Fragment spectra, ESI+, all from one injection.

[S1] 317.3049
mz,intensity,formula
57.0338,100,C3H5O+
57.0702,68,C4H9+
67.0541,9,
69.0700,12,C5H9+
71.0856,39,C5H11+
75.0441,64,C3H7O2+
81.0698,8,
84.9599,9,
85.1011,35,C6H13+
93.0545,59,C3H9O3+
93.0697,9,
95.0856,11,
97.1008,8,C7H13+
142.9818,8,
154.9810,12,
172.9923,10,
184.9491,7,
216.8904,9,
Result: Tentative: MG O-16:0 (C19H40O3, [M+H]+). RT 450 s.

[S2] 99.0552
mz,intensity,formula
54.0341,2,C3H4N+ loss of CH3NO
56.0498,10,C3H6N+ loss of HNCO
57.0337,2,C3H5O+ loss of CH2N2
57.0450,11,C2H5N2+ loss of C2H2O
58.0289,10,C2H4NO+ loss of C2H3N
58.0654,3,
70.0651,1,
71.0491,2,
71.0603,5,C3H7N2+ loss of CO
72.0444,7,C3H6NO+ loss of HCN
81.0447,5,C4H5N2+ loss of H2O
81.0698,2,
82.0285,3,C4H4NO+ loss of NH3
82.0651,10,
99.0553,100,C4H7N2O+ precursor
Result: Ion formula C4H7N2O+; adduct and structure open. Estimated probability 1.00. RT 336 s.

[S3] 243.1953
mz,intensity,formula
55.0546,33,C4H7+
57.0702,29,C4H9+
67.0544,53,C5H7+
69.0700,31,C5H9+
79.0541,36,C6H7+
81.0699,85,C6H9+
83.0856,33,C6H11+
91.0543,26,C7H7+
93.0697,41,C7H9+
95.0854,100,C7H11+
105.0699,35,C8H9+
109.1011,42,C8H13+
113.0600,37,C6H9O2+
116.9661,39,
119.0858,31,C9H11+
142.9818,97,
170.9765,64,
188.9876,26,
Result: Likely formula C14H26O3 ([M+H]+, ion C14H27O3+). Estimated probability 0.92. RT 450 s.

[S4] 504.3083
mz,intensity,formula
55.0545,12,C4H7+
57.0337,5,C3H5O+
67.0544,29,C5H7+
69.0700,9,C5H9+
79.0543,19,C6H7+
81.0699,34,C6H9+
86.0964,21,
91.0541,11,C7H7+
93.0696,21,C7H9+
95.0855,22,C7H11+
105.0697,4,
107.0854,12,C8H11+
109.1012,4,C8H13+
121.1014,8,C9H13+
124.9996,5,
129.0548,3,
163.0151,4,
363.2892,100,C23H39O3+
Result: LPE 20:3, C25H46NO7P, [M+H]+; lysophosphatidylethanolamine by its class-specific fragments. Double-bond position and branching are not determined. RT 338 s.

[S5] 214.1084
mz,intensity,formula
67.0541,5,C5H7+
70.0651,9,C4H8N+
71.0857,6,
80.0493,6,C5H6N+
81.0695,9,C6H9+
83.0856,7,
91.0294,6,C5H3N2+
95.0854,12,
120.0556,9,C6H6N3+ loss of C5H6N2
132.0557,29,C7H6N3+ loss of C4H6N2
134.0711,11,C7H8N3+ loss of C4H4N2
146.0710,13,C8H8N3+ loss of C3H4N2
160.0859,6,C9H10N3+ loss of C2H2N2
173.0818,57,C9H9N4+ loss of C2H3N
174.0897,10,C9H10N4+•
187.0981,13,C10H11N4+ loss of HCN
191.0096,6,
214.1082,100,C11H12N5+ precursor
Result: Ion formula probably C11H12N5+. Estimated probability 0.69. RT 304 s.

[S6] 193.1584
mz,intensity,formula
55.0546,35,C4H7+
67.0543,73,C5H7+
79.0543,60,C6H7+
81.0448,31,
81.0700,100,C6H9+
91.0543,65,C7H7+
93.0700,31,C7H9+
95.0492,31,C6H7O+ loss of C7H14
95.0858,42,C7H11+ loss of C6H10O
97.0761,32,
105.0697,48,C8H9+ loss of C5H12O
109.0649,41,C7H9O+ loss of C6H12
109.0760,29,
110.0717,32,
119.0855,34,C9H11+ loss of C4H10O
124.0869,36,
133.1013,45,C10H13+ loss of C3H8O
193.1592,62,C13H21O+ precursor
Result: Ion formula C13H21O+; adduct and structure open. Estimated probability 0.92. RT 314 s.

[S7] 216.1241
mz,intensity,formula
56.0497,6,C3H6N+
81.0446,17,C4H5N2+
93.0448,8,C5H5N2+
95.0605,9,C5H7N2+
97.0759,7,C5H9N2+
107.0600,22,C6H7N2+
122.0712,7,C6H8N3+ loss of C5H6N2
134.0713,50,C7H8N3+ loss of C4H6N2
135.0789,6,C7H9N3+•
136.0869,6,C7H10N3+ loss of C4H4N2
148.0865,10,C8H10N3+ loss of C3H4N2
161.0819,9,C8H9N4+ loss of C3H5N
175.0979,41,C9H11N4+ loss of C2H3N
176.1058,16,C9H12N4+•
189.1133,18,C10H13N4+ loss of HCN
192.0198,5,
199.0980,7,C11H11N4+ loss of NH3
216.1247,100,C11H14N5+ precursor
Result: Ion formula C11H14N5+; adduct and structure open. Estimated probability 1.00. RT 316 s.

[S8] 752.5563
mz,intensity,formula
55.0545,27,C4H7+
67.0543,75,C5H7+
69.0699,25,C5H9+
79.0542,52,C6H7+
81.0698,63,C6H9+
91.0541,54,C7H7+
93.0698,52,C7H9+
95.0854,53,C7H11+
105.0698,28,C8H9+
107.0854,24,C8H11+
109.1010,18,C8H13+
119.0854,21,C9H11+
121.1010,20,C9H13+
361.2731,60,C23H37O3+
363.2889,100,C23H39O3+
389.3046,35,C25H41O3+
390.2763,36,C20H41NO4P+
392.2917,22,C20H43NO4P+
Result: Ion formula C43H79NO7P+; adduct and structure open. Estimated probability 0.97. RT 341 s.

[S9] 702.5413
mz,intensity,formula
55.0546,21,C4H7+
57.0338,8,C3H5O+
57.0702,12,C4H9+
67.0544,19,C5H7+
69.0700,28,C5H9+
79.0543,10,C6H7+
81.0699,23,C6H9+
83.0855,19,C6H11+
93.0699,11,C7H9+
95.0855,23,C7H11+
97.1012,11,C7H13+
107.0855,7,C8H11+
109.1011,8,C8H13+
121.1011,9,C9H13+
135.1168,7,C10H15+
266.2841,10,C18H36N+
339.2889,100,C21H39O3+
364.2607,27,C18H39NO4P+
Result: Lipid PE O-34:2 (C39H76NO7P, [M+H]+); chains and positions are not fixed. Estimated probability 0.92. RT 306 s.

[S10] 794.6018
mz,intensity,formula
57.0702,19,C4H9+
67.0544,18,C5H7+
69.0700,18,C5H9+
71.0730,9,
71.0856,12,C5H11+
79.0542,11,C6H7+
81.0699,17,C6H9+
83.0855,11,C6H11+
86.0964,52,C5H12N+
91.0542,17,C7H7+
93.0698,11,C7H9+
95.0855,16,C7H11+
97.1012,8,C7H13+
105.0699,9,C8H9+
124.9998,20,
146.9818,13,C2H5NaO4P+
184.0734,100,
653.5497,36,
Result: Ion formula C44H86NNaO7P+; adduct and structure open. Another ion of the same compound would help confirm this. Estimated probability 0.93. RT 331 s.

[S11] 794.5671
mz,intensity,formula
57.0702,13,C4H9+
60.0810,5,C3H10N+
67.0544,14,C5H7+
69.0700,11,C5H9+
71.0730,7,
71.0856,8,C5H11+
79.0542,8,C6H7+
81.0699,12,C6H9+
83.0855,7,C6H11+
86.0964,42,C5H12N+
91.0542,13,C7H7+
93.0699,9,C7H9+
95.0855,11,C7H11+
105.0699,6,C8H9+
124.9998,22,C2H6O4P+
146.9816,8,
184.0733,100,C5H15NO4P+
653.5493,28,C43H73O4+
Result: Ion formula C45H81NO8P+; adduct and structure open. Class: Glycerophospholipids. Estimated probability 0.95. RT 335 s.

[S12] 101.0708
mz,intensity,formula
55.0545,4,
56.0498,6,C3H6N+ loss of CH3NO
57.0450,2,
58.0291,3,
58.0654,3,
59.0606,100,C2H7N2+ loss of C2H2O
60.0447,7,C2H6NO+ loss of C2H3N
83.0603,1,
84.0445,1,
84.0807,3,
101.0709,10,C4H9N2O+ precursor
Result: Likely formula C4H8N2O ([M+H]+, ion C4H9N2O+). Estimated probability 0.81. RT 311 s.
Possible structures for C4H8N2O [M+H]+ (probability): N-(1-aminoethylidene)acetamide, CC(=O)N=C(C)N: 0.10; N-(methyliminomethyl)acetamide, CN=CNC(C)=O: 0.05; none of these: 0.85

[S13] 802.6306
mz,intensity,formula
60.0810,5,C3H10N+
71.0730,5,
86.0964,29,C5H12N+
98.9841,4,
104.1067,2,
124.9998,20,C2H6O4P+
184.0733,100,C5H15NO4P+
185.0775,3,
186.0779,1,
Result: Fragments are those of a phosphatidylcholine. Mass fits PC 37:1, C45H88NO8P, as [M+H]+. RT 335 s.

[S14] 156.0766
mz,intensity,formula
55.0544,18,C4H7+
56.0497,23,C3H6N+
68.0494,17,C4H6N+ loss of C2H4N2O2
69.0448,94,C3H5N2+ loss of C3H5NO2
69.0698,15,C5H9+ loss of CHN3O2
70.0651,20,C4H8N+ loss of C2H2N2O2
81.0447,72,C4H5N2+ loss of C2H5NO2
97.0758,23,C5H9N2+ loss of CHNO2
98.0473,65,
98.0963,21,
110.0599,25,
110.0712,100,C5H8N3+ loss of CH2O2
110.0964,20,
112.0869,22,C5H10N3+ loss of CO2
114.0661,94,C4H8N3O+ loss of C2H2O
115.0502,16,C4H7N2O2+ loss of C2H3N
139.0743,39,C6H9N3O+•
156.0771,75,C6H10N3O2+ precursor
Result: Ion formula C6H10N3O2+; adduct and structure open. Estimated probability 0.99. RT 308 s.

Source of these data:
Sample origin: Mus musculus
MS platform: Q Exactive
Study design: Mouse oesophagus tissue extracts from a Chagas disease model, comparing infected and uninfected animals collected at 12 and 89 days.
Preparation in this study: Aqueous and organic tissue extracts mixed; Q Exactive, positive mode, data-dependent MS2.
Material: oesophagus tissue
Method: Q Exactive, positive mode, ddMS2
Extract: aqueous and organic extracts mixed
Study: Mice GIMap Oesophagus Positive
